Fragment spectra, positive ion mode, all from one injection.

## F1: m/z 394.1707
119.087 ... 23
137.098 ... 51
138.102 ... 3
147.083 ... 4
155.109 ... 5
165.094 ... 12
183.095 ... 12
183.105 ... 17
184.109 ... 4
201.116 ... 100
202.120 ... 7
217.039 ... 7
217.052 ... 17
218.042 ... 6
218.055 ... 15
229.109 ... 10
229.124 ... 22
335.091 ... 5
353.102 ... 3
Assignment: Main product ions: 229.124 C15H17O2+, 119.087 C9H11+. Composition C16H28NO10+; not identified further. Estimated probability 0.99. Energy setting: 35.

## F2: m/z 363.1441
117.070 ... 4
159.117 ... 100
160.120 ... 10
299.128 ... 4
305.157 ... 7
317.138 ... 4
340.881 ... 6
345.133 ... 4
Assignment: Main product ions: 299.128 C18H19O4+, 159.117 C12H15+. Composition C19H23O7+; not identified further. Estimated probability 0.98. Energy setting: 35.

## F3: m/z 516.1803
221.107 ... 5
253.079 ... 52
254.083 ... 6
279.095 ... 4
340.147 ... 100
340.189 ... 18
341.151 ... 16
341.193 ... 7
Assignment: Assigned ions: 253.079 C15H13N2S+, 221.107 C15H13N2+. Ion C25H30N3O7S+, likely [M+H]+ of C25H29N3O7S; structure open. Class: Benzothiazepines. Estimated probability 0.95. Energy setting: 35.
Possible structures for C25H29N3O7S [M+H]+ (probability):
  O=C(O)C1OC(OCCN2CCN(C3=Nc4ccccc4Sc4ccccc43)CC2)C(O)C(O)C1O (in silico): 0.23
  something else: 0.77

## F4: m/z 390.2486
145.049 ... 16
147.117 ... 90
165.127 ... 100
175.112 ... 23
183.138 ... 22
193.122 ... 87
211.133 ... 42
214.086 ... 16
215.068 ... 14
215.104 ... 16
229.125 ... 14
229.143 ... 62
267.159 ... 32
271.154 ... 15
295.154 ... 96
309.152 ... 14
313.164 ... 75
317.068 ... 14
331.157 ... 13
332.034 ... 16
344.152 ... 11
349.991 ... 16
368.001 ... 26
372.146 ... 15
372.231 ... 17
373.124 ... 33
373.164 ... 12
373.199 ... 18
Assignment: Assigned ions: 313.164 C16H25O6+, 295.154 C16H23O5+, 229.143 C12H21O4+, 193.122 C12H17O2+, 165.127 C11H17O+, 147.117 C11H15+. Ion C19H36NO7+, likely [M+H]+ of C19H35NO7; structure open. Class: Fatty Acyls. Estimated probability 0.91. Energy setting: 35.

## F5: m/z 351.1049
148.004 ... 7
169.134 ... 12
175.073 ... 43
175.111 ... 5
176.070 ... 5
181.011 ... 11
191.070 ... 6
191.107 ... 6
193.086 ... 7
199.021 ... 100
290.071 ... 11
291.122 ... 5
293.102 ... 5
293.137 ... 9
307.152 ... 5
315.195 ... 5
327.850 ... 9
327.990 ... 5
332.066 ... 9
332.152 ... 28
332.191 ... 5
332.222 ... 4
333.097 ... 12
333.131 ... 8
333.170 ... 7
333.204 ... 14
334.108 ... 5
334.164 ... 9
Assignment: Fragments: 333.097 C15H18NaO7+, 199.021 C6H8NaO6+, 193.086 C11H13O3+, 191.070 C11H11O3+, 181.011 C6H6NaO5+, 175.073 C9H12NaO2+. Ion C15H20NaO8+, likely [M+Na]+ of C15H20O8; structure open. Class: Organooxygen compounds. Estimated probability 0.96. Energy setting: 35.

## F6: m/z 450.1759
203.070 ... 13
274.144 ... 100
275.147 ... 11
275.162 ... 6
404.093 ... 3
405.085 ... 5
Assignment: Assigned ions: 275.162 C17H23O3+, 274.144 C16H20NO3+, 203.070 C12H11O3+. Ion C22H28NO9+, likely [M+H]+ of C22H27NO9; structure open. Class: Organooxygen compounds. Estimated probability 0.94. Energy setting: 35.
Possible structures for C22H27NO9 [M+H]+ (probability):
  COc1cc(C=CC=CC(=O)N2CCCC2)ccc1OC1OC(C(=O)O)C(O)C(O)C1O (in silico): 0.22
  something else: 0.78

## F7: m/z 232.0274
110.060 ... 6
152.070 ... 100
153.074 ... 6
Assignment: Fragments: 152.070 C8H10NO2+, 110.060 C6H8NO+. Best structure, with high confidence: Paracetamol sulfate, CC(=O)Nc1ccc(OS(=O)(=O)O)cc1 (C8H9NO5S, [M+H]+). Class: Organic sulfuric acids and derivatives. Estimated probability 0.91. Energy setting: 35.
Possible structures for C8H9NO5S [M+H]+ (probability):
  Paracetamol sulfate, CC(=O)Nc1ccc(OS(=O)(=O)O)cc1: 0.91
  something else: 0.09

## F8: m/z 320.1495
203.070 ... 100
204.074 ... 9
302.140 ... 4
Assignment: Composition C17H22NO5+; not identified further. Estimated probability 0.98. Energy setting: 35.

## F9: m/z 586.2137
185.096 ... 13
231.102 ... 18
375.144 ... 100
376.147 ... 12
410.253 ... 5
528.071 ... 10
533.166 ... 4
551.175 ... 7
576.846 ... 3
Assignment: Fragment formulas: 551.175 C26H31O13+, 375.144 C20H23O7+, 231.102 C14H15O3+, 185.096 C13H13O+. Ion C26H36NO14+, likely [M+NH4]+ of C26H32O14; structure open. Estimated probability 0.91. Energy setting: 35.

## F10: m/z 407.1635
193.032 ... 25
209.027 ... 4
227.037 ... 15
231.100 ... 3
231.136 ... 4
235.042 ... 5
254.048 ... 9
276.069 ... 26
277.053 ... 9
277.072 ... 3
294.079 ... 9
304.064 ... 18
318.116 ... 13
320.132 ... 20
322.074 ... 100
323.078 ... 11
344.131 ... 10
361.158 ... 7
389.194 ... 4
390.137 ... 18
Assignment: Peaks explained: 322.074 C15H16NO5S+, 276.069 C14H14NO3S+, 193.032 C10H9O2S+. Ion C20H27N2O5S+, likely [M+H]+ of C20H26N2O5S; structure open. Estimated probability 0.93. Energy setting: 35.

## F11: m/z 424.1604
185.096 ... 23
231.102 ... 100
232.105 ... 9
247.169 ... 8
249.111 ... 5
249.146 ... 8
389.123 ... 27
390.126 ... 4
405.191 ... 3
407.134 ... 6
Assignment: Fragment formulas: 389.123 C20H21O8+, 231.102 C14H15O3+, 185.096 C13H13O+. Ion C20H26NO9+, likely [M+NH4]+ of C20H22O9; structure open. Estimated probability 0.95. Energy setting: 35.
Possible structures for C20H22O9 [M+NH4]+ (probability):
  Naproxen Glucuronide, COc1ccc2cc(C(C)C(=O)OC3OC(C(=O)O)C(O)C(O)C3O)ccc2c1: 0.39
  COc1cccc2cc(C(C)C(=O)OC3OC(C(=O)O)C(O)C(O)C3O)ccc12: 0.07
  COc1ccc2cc(C(C)C(=O)OC3C(C(=O)O)OC(O)C(O)C3O)ccc2c1: 0.04
  COc1ccc2cc(C(C)C(=O)OC3C(O)OC(C(=O)O)C(O)C3O)ccc2c1: 0.03
  something else: 0.47

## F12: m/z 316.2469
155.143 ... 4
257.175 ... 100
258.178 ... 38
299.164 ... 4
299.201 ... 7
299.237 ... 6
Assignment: Assigned ions: 257.175 C14H25O4+, 155.143 C10H19O+. Composition C17H34NO4+; not identified further. Class: Fatty Acyls. Estimated probability 1.00. Energy setting: 35.

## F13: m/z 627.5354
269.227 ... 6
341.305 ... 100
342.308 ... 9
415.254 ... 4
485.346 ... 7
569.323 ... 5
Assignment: Peaks explained: 341.305 C21H41O3+, 269.227 C20H29+. Best ion formula, uncertain: C41H71O4+. Energy setting: 35.

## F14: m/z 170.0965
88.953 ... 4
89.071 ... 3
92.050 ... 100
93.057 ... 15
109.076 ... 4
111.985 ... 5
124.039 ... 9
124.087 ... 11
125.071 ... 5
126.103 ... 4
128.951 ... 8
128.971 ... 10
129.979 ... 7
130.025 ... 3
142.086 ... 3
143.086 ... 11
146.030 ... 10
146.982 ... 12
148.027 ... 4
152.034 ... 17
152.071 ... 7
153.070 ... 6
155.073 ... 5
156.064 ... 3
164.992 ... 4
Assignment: Assigned ions: 153.070 C12H9+, 143.086 C11H11+, 92.050 C6H6N+. Composition C12H12N+; not identified further. Estimated probability 0.99. Energy setting: 35.

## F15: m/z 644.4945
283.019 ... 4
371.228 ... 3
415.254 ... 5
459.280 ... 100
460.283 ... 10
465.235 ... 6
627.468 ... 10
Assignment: Ion C32H70NO11+, likely [M+NH4]+ of C32H66O11; structure open. Class: Organooxygen compounds. Estimated probability 0.90. Energy setting: 35.
Possible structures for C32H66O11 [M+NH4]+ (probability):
  CC(C)CC(C)CC(CC(C)C)OCCOCCOCCOCCOCCOCCOCCOCCOCCOCCO: 0.08
  CCCCCCCCCCC(C)OCCOCCOCCOCCOCCOCCOCCOCCOCCOCCO (in silico): 0.05
  CCCCCCCCCCCCOCCOCCOCCOCCOCCOCCOCCOCCOCCOCCO: 0.05
  something else: 0.82

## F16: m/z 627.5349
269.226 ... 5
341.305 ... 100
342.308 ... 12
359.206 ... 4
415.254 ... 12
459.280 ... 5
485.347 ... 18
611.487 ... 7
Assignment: Peaks explained: 341.305 C21H41O3+, 269.226 C20H29+. Best ion formula, uncertain: C41H71O4+. Energy setting: 35.

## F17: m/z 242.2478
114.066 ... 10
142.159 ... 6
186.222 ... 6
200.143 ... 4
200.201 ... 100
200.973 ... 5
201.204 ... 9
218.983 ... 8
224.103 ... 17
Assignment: Fragments: 200.201 C12H26NO+, 186.222 C12H28N+, 142.159 C9H20N+. Composition C15H32NO+; not identified further. Estimated probability 0.95. Energy setting: 35.
Possible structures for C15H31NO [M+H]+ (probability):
  N-propyldodecanamide, CCCCCCCCCCCC(=O)NCCC: 0.25
  something else: 0.75

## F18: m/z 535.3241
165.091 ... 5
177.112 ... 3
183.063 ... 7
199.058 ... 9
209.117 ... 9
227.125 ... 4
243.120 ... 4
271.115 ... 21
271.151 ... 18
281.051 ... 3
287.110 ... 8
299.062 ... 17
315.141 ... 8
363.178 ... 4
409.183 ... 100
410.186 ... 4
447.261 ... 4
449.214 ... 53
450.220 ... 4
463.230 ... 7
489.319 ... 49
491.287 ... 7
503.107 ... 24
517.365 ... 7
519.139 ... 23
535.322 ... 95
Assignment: Peaks explained: 449.214 C22H34NaO8+, 409.183 C19H30NaO8+. Ion C28H48NaO8+, likely [M+Na]+ of C28H48O8; structure open. Class: Benzene and substituted derivatives. Estimated probability 0.93. Energy setting: 35.

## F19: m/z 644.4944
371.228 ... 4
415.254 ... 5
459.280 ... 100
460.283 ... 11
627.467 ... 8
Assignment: Ion C32H70NO11+, likely [M+NH4]+ of C32H66O11; structure open. Class: Organooxygen compounds. Estimated probability 0.90. Energy setting: 35.
Possible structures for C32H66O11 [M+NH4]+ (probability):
  CC(C)CC(C)CC(CC(C)C)OCCOCCOCCOCCOCCOCCOCCOCCOCCOCCO: 0.08
  CCCCCCCCCCC(C)OCCOCCOCCOCCOCCOCCOCCOCCOCCOCCO (in silico): 0.05
  CCCCCCCCCCCCOCCOCCOCCOCCOCCOCCOCCOCCOCCOCCO: 0.05
  something else: 0.82

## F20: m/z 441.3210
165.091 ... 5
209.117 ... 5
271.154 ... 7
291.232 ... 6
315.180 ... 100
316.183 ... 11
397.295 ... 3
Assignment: Fragments: 315.180 C16H27O6+, 291.232 C19H31O2+, 271.154 C14H23O5+, 165.091 C10H13O2+. Ion C25H45O6+, likely [M+H]+ of C25H44O6; structure open. Class: Benzene and substituted derivatives. Estimated probability 0.94. Energy setting: 35.
Possible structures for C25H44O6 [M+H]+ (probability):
  CCCCCCC(C)(C)c1ccc(OCCOCCOCCOCCOCCO)cc1: 0.34
  CCCCCCCCCc1ccc(OCCOCCOCCOCCOCCO)cc1: 0.18
  something else: 0.48
